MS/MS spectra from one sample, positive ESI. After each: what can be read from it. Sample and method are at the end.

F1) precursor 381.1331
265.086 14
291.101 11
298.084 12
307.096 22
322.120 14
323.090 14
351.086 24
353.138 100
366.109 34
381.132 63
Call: Composition C22H21O6+; not identified further. Confidence 1.00. Collision energy 27.5.
Peak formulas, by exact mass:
  m/z 265.086 C17H13O3+
  m/z 291.101 C19H15O3+ loss of C3H6O3
  m/z 298.084 C17H14O5+•
  m/z 322.120 C20H18O4+•
  m/z 351.086 C20H15O6+ loss of C2H6
  m/z 353.138 C21H21O5+ loss of CO
  m/z 366.109 C21H18O6+•
  m/z 381.132 precursor

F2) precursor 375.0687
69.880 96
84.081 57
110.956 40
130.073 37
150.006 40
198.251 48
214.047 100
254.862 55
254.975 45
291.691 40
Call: No confident match or formula. Collision energy 27.5.

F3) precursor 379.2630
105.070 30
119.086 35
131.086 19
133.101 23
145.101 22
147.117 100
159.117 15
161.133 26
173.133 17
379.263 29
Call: Composition C26H35O2+; not identified further. Confidence 0.93. Collision energy 27.5.
Peak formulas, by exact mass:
  m/z 105.070 C8H9+
  m/z 119.086 C9H11+
  m/z 131.086 C10H11+
  m/z 133.101 C10H13+
  m/z 145.101 C11H13+
  m/z 147.117 C11H15+
  m/z 159.117 C12H15+
  m/z 161.133 C12H17+
  m/z 173.133 C13H17+
  m/z 379.263 precursor

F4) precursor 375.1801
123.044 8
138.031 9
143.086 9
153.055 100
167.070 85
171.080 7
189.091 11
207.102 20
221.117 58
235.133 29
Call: C21H27O6+; most likely C21H26O6 as [M+H]+. No structure assigned. Confidence 0.84. Collision energy 27.5.
Peak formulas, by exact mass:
  m/z 123.044 C7H7O2+
  m/z 143.086 C11H11+
  m/z 153.055 C8H9O3+
  m/z 167.070 C9H11O3+
  m/z 171.080 C12H11O+
  m/z 189.091 C12H13O2+
  m/z 207.102 C12H15O3+
  m/z 221.117 C13H17O3+
  m/z 235.133 C14H19O3+

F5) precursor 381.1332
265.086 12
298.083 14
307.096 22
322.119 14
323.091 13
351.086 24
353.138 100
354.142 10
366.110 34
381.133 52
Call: Composition C22H21O6+; not identified further. Confidence 1.00. Collision energy 27.5.
Peak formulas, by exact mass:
  m/z 265.086 C17H13O3+
  m/z 298.083 C17H14O5+•
  m/z 323.091 C19H15O5+ loss of C3H6O
  m/z 351.086 C20H15O6+ loss of C2H6
  m/z 353.138 C21H21O5+ loss of CO
  m/z 366.110 C21H18O6+•
  m/z 381.133 precursor

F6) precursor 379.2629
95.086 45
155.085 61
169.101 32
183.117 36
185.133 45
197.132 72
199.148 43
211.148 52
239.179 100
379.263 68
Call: Composition C26H35O2+; not identified further. Confidence 0.95. Collision energy 27.5.
Peak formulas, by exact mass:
  m/z 95.086 C7H11+
  m/z 155.085 C12H11+
  m/z 169.101 C13H13+
  m/z 183.117 C14H15+
  m/z 185.133 C14H17+
  m/z 197.132 C15H17+
  m/z 199.148 C15H19+
  m/z 211.148 C16H19+
  m/z 239.179 C18H23+
  m/z 379.263 precursor

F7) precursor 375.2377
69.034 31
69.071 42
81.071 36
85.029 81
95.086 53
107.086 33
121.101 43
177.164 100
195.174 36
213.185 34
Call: Composition C19H35O7+; not identified further. Confidence 1.00. Collision energy 27.5.
Peak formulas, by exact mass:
  m/z 69.034 C4H5O+
  m/z 69.071 C5H9+
  m/z 81.071 C6H9+
  m/z 85.029 C4H5O2+
  m/z 95.086 C7H11+
  m/z 107.086 C8H11+
  m/z 121.101 C9H13+
  m/z 177.164 C13H21+
  m/z 195.174 C13H23O+
  m/z 213.185 C13H25O2+

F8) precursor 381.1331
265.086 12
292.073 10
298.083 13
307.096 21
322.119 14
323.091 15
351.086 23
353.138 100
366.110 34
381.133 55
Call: Composition C22H21O6+; not identified further. Confidence 1.00. Collision energy 27.5.
Peak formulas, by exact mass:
  m/z 265.086 C17H13O3+
  m/z 298.083 C17H14O5+•
  m/z 323.091 C19H15O5+ loss of C3H6O
  m/z 353.138 C21H21O5+ loss of CO
  m/z 366.110 C21H18O6+•
  m/z 381.133 precursor

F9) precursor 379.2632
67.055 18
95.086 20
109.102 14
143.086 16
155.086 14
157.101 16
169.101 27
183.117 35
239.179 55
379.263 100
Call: Composition C26H35O2+; not identified further. Confidence 0.95. Collision energy 27.5.
Peak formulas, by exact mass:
  m/z 67.055 C5H7+
  m/z 95.086 C7H11+
  m/z 109.102 C8H13+
  m/z 143.086 C11H11+
  m/z 155.086 C12H11+
  m/z 157.101 C12H13+
  m/z 169.101 C13H13+
  m/z 183.117 C14H15+
  m/z 239.179 C18H23+
  m/z 379.263 precursor

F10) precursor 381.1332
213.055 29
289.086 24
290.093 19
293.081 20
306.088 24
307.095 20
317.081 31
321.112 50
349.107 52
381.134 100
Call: Composition C22H21O6+; not identified further. Confidence 0.99. Collision energy 27.5.
Peak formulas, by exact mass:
  m/z 213.055 C13H9O3+
  m/z 289.086 C19H13O3+ loss of C3H8O3
  m/z 293.081 C18H13O4+ loss of C4H8O2
  m/z 306.088 C19H14O4+•
  m/z 317.081 C20H13O4+ loss of C2H8O2
  m/z 349.107 C21H17O5+ loss of CH4O
  m/z 381.134 precursor

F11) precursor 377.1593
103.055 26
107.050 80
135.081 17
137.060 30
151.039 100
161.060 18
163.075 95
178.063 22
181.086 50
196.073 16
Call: Composition C20H25O7+; not identified further. Confidence 1.00. Collision energy 27.5.
Peak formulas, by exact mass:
  m/z 103.055 C8H7+
  m/z 107.050 C7H7O+
  m/z 135.081 C9H11O+
  m/z 137.060 C8H9O2+
  m/z 151.039 C8H7O3+
  m/z 161.060 C10H9O2+
  m/z 163.075 C10H11O2+
  m/z 178.063 C10H10O3+•
  m/z 181.086 C10H13O3+
  m/z 196.073 C10H12O4+•

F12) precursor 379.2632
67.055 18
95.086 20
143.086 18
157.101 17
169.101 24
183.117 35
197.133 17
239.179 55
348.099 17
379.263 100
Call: Composition C26H35O2+; not identified further. Confidence 0.95. Collision energy 27.5.
Peak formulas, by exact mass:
  m/z 67.055 C5H7+
  m/z 95.086 C7H11+
  m/z 143.086 C11H11+
  m/z 157.101 C12H13+
  m/z 169.101 C13H13+
  m/z 183.117 C14H15+
  m/z 197.133 C15H17+
  m/z 239.179 C18H23+
  m/z 379.263 precursor

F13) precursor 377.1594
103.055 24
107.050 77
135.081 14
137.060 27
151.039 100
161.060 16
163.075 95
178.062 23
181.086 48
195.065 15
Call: C20H25O7+; most likely C20H24O7 as [M+H]+. No structure assigned. Confidence 0.91. Collision energy 27.5.
Possible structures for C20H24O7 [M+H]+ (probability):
  COc1cc(C(=O)C(CO)Oc2ccc(CCCO)cc2OC)ccc1O (in silico): 0.14
  none of these: 0.86
Peak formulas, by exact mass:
  m/z 103.055 C8H7+
  m/z 107.050 C7H7O+
  m/z 135.081 C9H11O+
  m/z 137.060 C8H9O2+
  m/z 151.039 C8H7O3+
  m/z 161.060 C10H9O2+
  m/z 163.075 C10H11O2+
  m/z 178.062 C10H10O3+•
  m/z 181.086 C10H13O3+
  m/z 195.065 C10H11O4+

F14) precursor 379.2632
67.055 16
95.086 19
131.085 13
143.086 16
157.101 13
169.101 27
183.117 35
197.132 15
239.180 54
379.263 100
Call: Composition C26H35O2+; not identified further. Confidence 0.95. Collision energy 27.5.
Peak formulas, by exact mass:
  m/z 67.055 C5H7+
  m/z 95.086 C7H11+
  m/z 131.085 C10H11+
  m/z 143.086 C11H11+
  m/z 157.101 C12H13+
  m/z 169.101 C13H13+
  m/z 183.117 C14H15+
  m/z 197.132 C15H17+
  m/z 239.180 C18H23+
  m/z 379.263 precursor

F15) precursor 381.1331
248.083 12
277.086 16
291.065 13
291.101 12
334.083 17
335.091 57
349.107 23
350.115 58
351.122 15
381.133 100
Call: Composition C22H21O6+; not identified further. Confidence 0.99. Collision energy 27.5.
Peak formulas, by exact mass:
  m/z 248.083 C17H12O2+•
  m/z 277.086 C18H13O3+
  m/z 291.065 C18H11O4+ loss of C4H10O2
  m/z 291.101 C19H15O3+ loss of C3H6O3
  m/z 334.083 C20H14O5+•
  m/z 335.091 C20H15O5+ loss of C2H6O
  m/z 349.107 C21H17O5+ loss of CH4O
  m/z 350.115 C21H18O5+•
  m/z 381.133 precursor

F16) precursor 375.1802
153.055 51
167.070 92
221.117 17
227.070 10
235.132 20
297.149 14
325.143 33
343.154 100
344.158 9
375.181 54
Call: C21H27O6+; most likely C21H26O6 as [M+H]+. No structure assigned. Confidence 0.92. Collision energy 27.5.
Peak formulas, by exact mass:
  m/z 153.055 C8H9O3+
  m/z 167.070 C9H11O3+
  m/z 221.117 C13H17O3+
  m/z 227.070 C14H11O3+
  m/z 235.132 C14H19O3+
  m/z 297.149 C19H21O3+ loss of C2H6O3
  m/z 325.143 C20H21O4+ loss of CH6O2
  m/z 343.154 C20H23O5+ loss of CH4O
  m/z 375.181 precursor

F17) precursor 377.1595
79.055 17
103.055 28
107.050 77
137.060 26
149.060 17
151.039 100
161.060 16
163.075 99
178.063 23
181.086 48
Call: Composition C20H25O7+; not identified further. Confidence 1.00. Collision energy 27.5.
Peak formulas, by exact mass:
  m/z 79.055 C6H7+
  m/z 103.055 C8H7+
  m/z 107.050 C7H7O+
  m/z 137.060 C8H9O2+
  m/z 149.060 C9H9O2+
  m/z 151.039 C8H7O3+
  m/z 161.060 C10H9O2+
  m/z 163.075 C10H11O2+
  m/z 178.063 C10H10O3+•
  m/z 181.086 C10H13O3+

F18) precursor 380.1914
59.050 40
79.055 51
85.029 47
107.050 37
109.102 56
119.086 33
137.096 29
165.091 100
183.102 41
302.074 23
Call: C16H30NO9+; most likely C16H26O9 as [M+NH4]+. No structure assigned. Confidence 0.99. Collision energy 27.5.
Possible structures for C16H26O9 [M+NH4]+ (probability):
  CC1=C(COC2OC(CO)C(O)C(O)C2O)C(C(CO)C(=O)O)CC1: 0.06
  CC(C)(O)C1CC=C(C(=O)OC2OC(CO)C(O)C(O)C2O)CC1O (in silico): 0.05
  none of these: 0.89
Peak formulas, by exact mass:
  m/z 59.050 C3H7O+
  m/z 79.055 C6H7+
  m/z 85.029 C4H5O2+
  m/z 107.050 C7H7O+
  m/z 109.102 C8H13+
  m/z 119.086 C9H11+
  m/z 137.096 C9H13O+
  m/z 165.091 C10H13O2+
  m/z 183.102 C10H15O3+

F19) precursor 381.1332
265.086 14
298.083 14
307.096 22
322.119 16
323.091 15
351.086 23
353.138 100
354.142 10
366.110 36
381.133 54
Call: Composition C22H21O6+; not identified further. Confidence 1.00. Collision energy 27.5.
Peak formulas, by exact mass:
  m/z 265.086 C17H13O3+
  m/z 298.083 C17H14O5+•
  m/z 323.091 C19H15O5+ loss of C3H6O
  m/z 351.086 C20H15O6+ loss of C2H6
  m/z 353.138 C21H21O5+ loss of CO
  m/z 366.110 C21H18O6+•
  m/z 381.133 precursor

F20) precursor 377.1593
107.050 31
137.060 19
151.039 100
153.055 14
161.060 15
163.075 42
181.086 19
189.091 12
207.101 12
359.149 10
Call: Composition C20H25O7+; not identified further. Confidence 1.00. Collision energy 27.5.
Peak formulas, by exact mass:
  m/z 107.050 C7H7O+
  m/z 137.060 C8H9O2+
  m/z 151.039 C8H7O3+
  m/z 153.055 C8H9O3+
  m/z 161.060 C10H9O2+
  m/z 163.075 C10H11O2+
  m/z 181.086 C10H13O3+
  m/z 189.091 C12H13O2+
  m/z 207.101 C12H15O3+
  m/z 359.149 C20H23O6+ loss of H2O

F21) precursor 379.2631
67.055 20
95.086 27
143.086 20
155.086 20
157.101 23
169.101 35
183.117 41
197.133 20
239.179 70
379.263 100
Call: Composition C26H35O2+; not identified further. Confidence 0.95. Collision energy 27.5.
Peak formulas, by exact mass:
  m/z 67.055 C5H7+
  m/z 95.086 C7H11+
  m/z 143.086 C11H11+
  m/z 155.086 C12H11+
  m/z 157.101 C12H13+
  m/z 169.101 C13H13+
  m/z 183.117 C14H15+
  m/z 197.133 C15H17+
  m/z 239.179 C18H23+
  m/z 379.263 precursor

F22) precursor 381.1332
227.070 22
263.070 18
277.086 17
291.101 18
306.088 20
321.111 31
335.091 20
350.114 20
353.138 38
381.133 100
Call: Composition C22H21O6+; not identified further. Confidence 0.99. Collision energy 27.5.
Peak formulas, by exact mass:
  m/z 227.070 C14H11O3+
  m/z 263.070 C17H11O3+
  m/z 277.086 C18H13O3+
  m/z 291.101 C19H15O3+ loss of C3H6O3
  m/z 353.138 C21H21O5+ loss of CO
  m/z 381.133 precursor

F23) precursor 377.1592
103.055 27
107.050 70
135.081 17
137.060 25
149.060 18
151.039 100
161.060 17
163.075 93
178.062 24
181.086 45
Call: C20H25O7+; most likely C20H24O7 as [M+H]+. No structure assigned. Confidence 0.91. Collision energy 27.5.
Possible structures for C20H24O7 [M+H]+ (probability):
  COc1cc(C(=O)C(CO)Oc2ccc(CCCO)cc2OC)ccc1O (in silico): 0.14
  none of these: 0.86
Peak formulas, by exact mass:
  m/z 103.055 C8H7+
  m/z 107.050 C7H7O+
  m/z 135.081 C9H11O+
  m/z 137.060 C8H9O2+
  m/z 149.060 C9H9O2+
  m/z 151.039 C8H7O3+
  m/z 161.060 C10H9O2+
  m/z 163.075 C10H11O2+
  m/z 178.062 C10H10O3+•
  m/z 181.086 C10H13O3+

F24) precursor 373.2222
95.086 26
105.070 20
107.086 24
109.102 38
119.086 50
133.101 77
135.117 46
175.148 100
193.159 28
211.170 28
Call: C19H33O7+; most likely C19H32O7 as [M+H]+. No structure assigned. Confidence 0.88. Collision energy 27.5.
Peak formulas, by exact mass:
  m/z 95.086 C7H11+
  m/z 105.070 C8H9+
  m/z 107.086 C8H11+
  m/z 109.102 C8H13+
  m/z 119.086 C9H11+
  m/z 133.101 C10H13+
  m/z 135.117 C10H15+
  m/z 175.148 C13H19+
  m/z 193.159 C13H21O+
  m/z 211.170 C13H23O2+

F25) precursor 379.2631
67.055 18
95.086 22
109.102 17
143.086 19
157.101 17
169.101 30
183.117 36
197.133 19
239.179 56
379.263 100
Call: Composition C26H35O2+; not identified further. Confidence 0.95. Collision energy 27.5.
Peak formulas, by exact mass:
  m/z 67.055 C5H7+
  m/z 95.086 C7H11+
  m/z 109.102 C8H13+
  m/z 143.086 C11H11+
  m/z 157.101 C12H13+
  m/z 169.101 C13H13+
  m/z 183.117 C14H15+
  m/z 197.133 C15H17+
  m/z 239.179 C18H23+
  m/z 379.263 precursor

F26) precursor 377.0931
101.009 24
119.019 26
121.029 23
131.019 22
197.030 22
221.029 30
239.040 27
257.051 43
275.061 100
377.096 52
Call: No confident match or formula. Collision energy 27.5.

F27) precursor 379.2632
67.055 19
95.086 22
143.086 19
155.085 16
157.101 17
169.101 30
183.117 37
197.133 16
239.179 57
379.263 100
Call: Composition C26H35O2+; not identified further. Confidence 0.95. Collision energy 27.5.
Peak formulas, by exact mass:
  m/z 67.055 C5H7+
  m/z 95.086 C7H11+
  m/z 143.086 C11H11+
  m/z 155.085 C12H11+
  m/z 157.101 C12H13+
  m/z 169.101 C13H13+
  m/z 183.117 C14H15+
  m/z 197.133 C15H17+
  m/z 239.179 C18H23+
  m/z 379.263 precursor

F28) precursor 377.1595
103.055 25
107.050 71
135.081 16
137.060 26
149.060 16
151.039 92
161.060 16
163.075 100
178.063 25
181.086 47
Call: Composition C20H25O7+; not identified further. Confidence 1.00. Collision energy 27.5.
Peak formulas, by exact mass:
  m/z 103.055 C8H7+
  m/z 107.050 C7H7O+
  m/z 135.081 C9H11O+
  m/z 137.060 C8H9O2+
  m/z 149.060 C9H9O2+
  m/z 151.039 C8H7O3+
  m/z 161.060 C10H9O2+
  m/z 163.075 C10H11O2+
  m/z 178.063 C10H10O3+•
  m/z 181.086 C10H13O3+

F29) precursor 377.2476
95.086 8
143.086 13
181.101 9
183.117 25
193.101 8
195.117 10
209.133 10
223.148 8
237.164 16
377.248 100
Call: Tentative composition C26H33O2+. Confidence 0.65. Collision energy 27.5.
Peak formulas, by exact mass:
  m/z 95.086 C7H11+
  m/z 143.086 C11H11+
  m/z 181.101 C14H13+
  m/z 183.117 C14H15+
  m/z 193.101 C15H13+
  m/z 195.117 C15H15+
  m/z 209.133 C16H17+
  m/z 223.148 C17H19+
  m/z 237.164 C18H21+
  m/z 377.248 precursor

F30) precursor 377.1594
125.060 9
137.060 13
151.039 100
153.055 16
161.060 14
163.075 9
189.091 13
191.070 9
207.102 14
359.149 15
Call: Composition C20H25O7+; not identified further. Confidence 1.00. Collision energy 27.5.
Peak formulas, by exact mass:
  m/z 125.060 C7H9O2+
  m/z 137.060 C8H9O2+
  m/z 151.039 C8H7O3+
  m/z 153.055 C8H9O3+
  m/z 161.060 C10H9O2+
  m/z 163.075 C10H11O2+
  m/z 189.091 C12H13O2+
  m/z 191.070 C11H11O3+
  m/z 207.102 C12H15O3+
  m/z 359.149 C20H23O6+ loss of H2O

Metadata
Study organism: Schisandra chinensis
Mass spectrometer: Q Exactive
Data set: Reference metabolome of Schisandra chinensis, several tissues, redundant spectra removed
